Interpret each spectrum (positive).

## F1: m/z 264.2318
++++ (over 50%): m/z 222.221 [C15H28N+]; 264.231 [C17H30NO+ (precursor)]
+++ (15 to 50%): m/z 205.195 [C15H25+]; 220.205 [C15H26N+]
++ (4 to 15%): m/z 57.070 [C4H9+]; 79.054 [C6H7+]; 81.070 [C6H9+]; 93.070 [C7H9+]; 107.085 [C8H11+]; 110.096 [C7H12N+]; 121.101 [C9H13+]; 135.116 [C10H15+]; 149.132 [C11H17+]; 152.107 [C9H14NO+]; 163.148 [C12H19+]; 164.144 [C11H18N+]; 178.159 [C12H20N+]; 223.206 [C15H27O+]
-> Ion formula C17H30NO+; adduct and structure open. (p = 0.95). tR 8.0 min.

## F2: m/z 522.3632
++++ (over 50%): m/z 153.127 [C10H17O+]; 359.278 [C20H39O5+]
+++ (15 to 50%): m/z 69.070 [C5H9+]; 71.049 [C4H7O+]; 85.028 [C4H5O2+]; 135.117 [C10H15+]; 171.138 [C10H19O2+]
++ (4 to 15%): m/z 57.034 [C3H5O+]; 81.070 [C6H9+]; 83.085 [C6H11+]; 93.070 [C7H9+]; 95.085 [C7H11+]; 97.065 [C6H9O+]; 107.085 [C8H11+]; 111.117 [C8H15+]; 129.054 [C6H9O3+]; 189.148 [C10H21O3+]; 341.267
-> Rha-C10-C10, CCCCCCCC(CC(=O)O)OC(=O)CC(CCCCCCC)OC1OC(C)C(O)C(O)C1O or a close isomer (C26H48O9, [M+NH4]+). Class: Fatty Acyls. (p = 0.94). tR 7.9 min.
Ranked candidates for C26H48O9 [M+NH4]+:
- Rha-C10-C10, CCCCCCCC(CC(=O)O)OC(=O)CC(CCCCCCC)OC1OC(C)C(O)C(O)C1O 48%
- CCCCCCCCCCCC(CC(=O)OC(CCC)CC(=O)O)OC1OC(C)C(O)C(O)C1O 7%
- other 45%

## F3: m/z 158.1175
++++ (over 50%): m/z 112.112 [C7H14N+]
+++ (15 to 50%): m/z 56.050 [C3H6N+]; 57.070 [C4H9+]; 69.070 [C5H9+]; 81.070 [C6H9+]; 86.096 [C5H12N+]; 102.055 [C4H8NO2+]; 140.143; 158.117 [C8H16NO2+ (precursor)]
++ (4 to 15%): m/z 67.054 [C5H7+]; 70.065 [C4H8N+]; 71.049 [C4H7O+]; 74.937; 84.081 [C5H10N+]; 85.065 [C5H9O+]; 95.085 [C7H11+]; 102.091 [C5H12NO+]; 123.117
-> Ion C8H16NO2+, likely [M+H]+ of C8H15NO2; structure open. (p = 0.84). tR 7.9 min.

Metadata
Species: Pseudomonas aeruginosa
Instrument: Q Exactive
Health: cystic fibrosis clinical isolate
Strain: isolate VVP6
Material: culture
Medium: Lysogeny Broth (LB)
Extract: ethyl acetate then methanol
Project: P aeruginosa specialized metabolome
